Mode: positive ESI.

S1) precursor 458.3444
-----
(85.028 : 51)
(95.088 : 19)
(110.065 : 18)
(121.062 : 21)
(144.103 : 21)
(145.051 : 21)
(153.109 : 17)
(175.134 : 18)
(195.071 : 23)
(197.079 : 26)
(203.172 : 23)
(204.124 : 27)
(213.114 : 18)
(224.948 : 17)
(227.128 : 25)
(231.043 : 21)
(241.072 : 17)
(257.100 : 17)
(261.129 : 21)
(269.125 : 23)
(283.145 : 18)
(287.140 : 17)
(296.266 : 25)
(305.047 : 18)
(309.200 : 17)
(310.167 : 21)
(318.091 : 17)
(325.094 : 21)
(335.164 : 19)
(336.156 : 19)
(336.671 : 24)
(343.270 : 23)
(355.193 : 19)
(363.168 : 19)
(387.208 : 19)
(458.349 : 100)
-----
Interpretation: Level 3: CAR 18:1;O2 | C25H47NO6 | [M+H]+. Only the carbons, unsaturation and extra oxygens of the chain are known. Retention 4.5 min.
Annotated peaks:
  85.028: C4H5O2+
  144.103: C7H14NO2+
  175.134: C9H19O3+
  197.079: C10H13O4+
  204.124: C9H18NO4+
  213.114: C11H17O4+
  227.128: C12H19O4+
  458.349: precursor

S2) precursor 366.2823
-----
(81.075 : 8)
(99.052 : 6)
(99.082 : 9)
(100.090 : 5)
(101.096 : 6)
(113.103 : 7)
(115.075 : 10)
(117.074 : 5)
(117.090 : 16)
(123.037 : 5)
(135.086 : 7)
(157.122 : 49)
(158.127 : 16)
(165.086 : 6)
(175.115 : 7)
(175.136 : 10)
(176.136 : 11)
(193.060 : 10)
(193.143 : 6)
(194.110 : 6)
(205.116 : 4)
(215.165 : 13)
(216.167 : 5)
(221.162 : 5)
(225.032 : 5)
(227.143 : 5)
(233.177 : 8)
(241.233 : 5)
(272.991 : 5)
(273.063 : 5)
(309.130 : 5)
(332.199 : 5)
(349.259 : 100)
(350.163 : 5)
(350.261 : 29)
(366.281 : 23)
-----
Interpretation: Ion C18H40NO6+, likely [M+NH4]+ of C18H36O6; structure open. Retention 4.6 min.
Annotated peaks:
  99.082: C6H11O+
  101.096: C6H13O+
  115.075: C6H11O2+
  117.090: C6H13O2+
  157.122: C9H17O2+
  193.143: C9H21O4+
  349.259: C18H37O6+ loss of NH3
  366.281: precursor
Ranked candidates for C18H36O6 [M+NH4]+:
  CC1COC(C)COC(C)COC(C)COC(C)COC(C)CO1 0.08
  1,5,9,13,17,21-hexaoxacyclotetracosane, C1COCCCOCCCOCCCOCCCOCCCOC1 0.04
  C=CCOCC(C)OCC(C)OCC(C)OCC(C)OCC(C)O 0.03
  something else 0.85

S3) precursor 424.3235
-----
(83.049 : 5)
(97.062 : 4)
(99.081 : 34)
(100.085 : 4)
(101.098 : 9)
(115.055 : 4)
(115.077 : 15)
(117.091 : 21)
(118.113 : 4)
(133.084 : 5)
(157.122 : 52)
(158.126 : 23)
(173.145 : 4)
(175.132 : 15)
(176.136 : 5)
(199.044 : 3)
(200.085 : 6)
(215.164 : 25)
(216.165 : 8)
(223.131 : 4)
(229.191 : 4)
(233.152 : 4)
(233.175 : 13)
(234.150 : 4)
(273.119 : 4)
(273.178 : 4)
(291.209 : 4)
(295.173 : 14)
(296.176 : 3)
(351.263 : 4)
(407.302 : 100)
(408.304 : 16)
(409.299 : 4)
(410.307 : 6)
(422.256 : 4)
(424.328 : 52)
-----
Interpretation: Ion C21H46NO7+, likely [M+NH4]+ of C21H42O7; structure open. Retention 5.0 min.
Annotated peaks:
  83.049: C5H7O+
  99.081: C6H11O+
  115.077: C6H11O2+
  117.091: C6H13O2+
  133.084: C6H13O3+
  157.122: C9H17O2+
  175.132: C9H19O3+
  215.164: C12H23O3+
  233.175: C12H25O4+
  295.173: C13H27O7+
  407.302: C21H43O7+ loss of NH3
  410.307: C20H44NO7+ loss of CH2
  424.328: precursor
Ranked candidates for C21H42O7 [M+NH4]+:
  C=CCOCC(C)OCC(C)OCC(C)OCC(C)OCC(C)OCC(C)O 0.48
  1,5,9,13,17,21,25-heptaoxacyclooctacosane, C1COCCCOCCCOCCCOCCCOCCCOCCCOC1 0.03
  something else 0.49

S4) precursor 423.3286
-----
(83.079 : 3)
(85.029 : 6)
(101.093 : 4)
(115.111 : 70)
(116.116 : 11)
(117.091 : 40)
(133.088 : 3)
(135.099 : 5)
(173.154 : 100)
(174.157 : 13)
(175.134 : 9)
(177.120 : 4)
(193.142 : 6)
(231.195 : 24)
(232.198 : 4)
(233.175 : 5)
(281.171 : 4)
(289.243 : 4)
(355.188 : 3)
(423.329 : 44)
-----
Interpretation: Ion C22H47O7+, likely [M+H]+ of C22H46O7; structure open. Likely class: Organooxygen compounds. Retention 5.6 min.
Annotated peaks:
  85.029: C4H5O2+
  115.111: C7H15O+
  117.091: C6H13O2+
  173.154: C10H21O2+
  175.134: C9H19O3+
  193.142: C9H21O4+
  231.195: C13H27O3+
  233.175: C12H25O4+
  423.329: precursor
Ranked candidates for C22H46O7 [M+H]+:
  CC(C)COC(C)COC(C)COC(C)COC(C)COC(C)COC(C)CO 0.23
  CCCCOCC(C)OCC(C)OCC(C)OCC(C)OCC(C)OCC(C)O 0.23
  CCCCOC(C)COC(C)COC(C)COC(C)COC(C)COC(C)CO 0.15
  something else 0.39

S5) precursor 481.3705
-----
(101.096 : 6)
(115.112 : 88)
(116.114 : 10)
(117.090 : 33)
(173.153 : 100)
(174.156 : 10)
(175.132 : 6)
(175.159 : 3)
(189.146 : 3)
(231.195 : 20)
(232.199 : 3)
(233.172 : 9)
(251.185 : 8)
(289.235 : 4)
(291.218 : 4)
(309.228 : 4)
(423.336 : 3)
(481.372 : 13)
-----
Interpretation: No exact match. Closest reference: PPG (7), CC(O)COC(C)COC(C)COC(C)COC(C)COC(C)COC(C)CO ([M+H]+ 425.3109), shifted by +56.0626 (+C4H8). Ion C25H53O8+, neutral C25H52O8. The formula is firmer than the structure. Retention 6.0 min.
Annotated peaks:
  101.096: C6H13O+
  115.112: C7H15O+
  117.090: C6H13O2+
  173.153: C10H21O2+
  175.132: C9H19O3+
  231.195: C13H27O3+
  233.172: C12H25O4+
  289.235: C16H33O4+
  291.218: C15H31O5+
  481.372: precursor

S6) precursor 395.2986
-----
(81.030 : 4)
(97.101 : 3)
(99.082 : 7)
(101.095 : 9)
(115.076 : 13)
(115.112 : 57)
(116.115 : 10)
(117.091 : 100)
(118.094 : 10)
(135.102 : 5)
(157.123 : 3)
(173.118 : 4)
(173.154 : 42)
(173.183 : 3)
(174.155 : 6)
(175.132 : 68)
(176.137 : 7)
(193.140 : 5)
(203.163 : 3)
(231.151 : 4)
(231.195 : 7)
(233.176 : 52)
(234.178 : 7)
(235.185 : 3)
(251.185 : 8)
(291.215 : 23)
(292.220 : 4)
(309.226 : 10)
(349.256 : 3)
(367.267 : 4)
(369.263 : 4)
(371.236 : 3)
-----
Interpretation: Ion C20H43O7+, likely [M+H]+ of C20H42O7; structure open. Likely class: Organooxygen compounds. Retention 7.3 min.
Annotated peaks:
  99.082: C6H11O+
  101.095: C6H13O+
  115.076: C6H11O2+
  115.112: C7H15O+
  117.091: C6H13O2+
  135.102: C6H15O3+
  173.154: C10H21O2+
  175.132: C9H19O3+
  231.195: C13H27O3+
  233.176: C12H25O4+
  251.185: C12H27O5+
  291.215: C15H31O5+
  309.226: C15H33O6+ loss of C5H10O
Ranked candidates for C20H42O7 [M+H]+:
  CCOCC(C)OCC(C)OCC(C)OCC(C)OCC(C)OCC(C)O 0.30
  CCOC(C)COC(C)COC(C)COC(C)COC(C)COC(C)CO 0.30
  something else 0.40

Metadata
Species: Homo sapiens
MS platform: maXis
Material: skin swab, armpit
Time: Week 4
Clinical group: healthy
Method: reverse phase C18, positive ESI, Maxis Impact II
Title: Lululemon clothes study
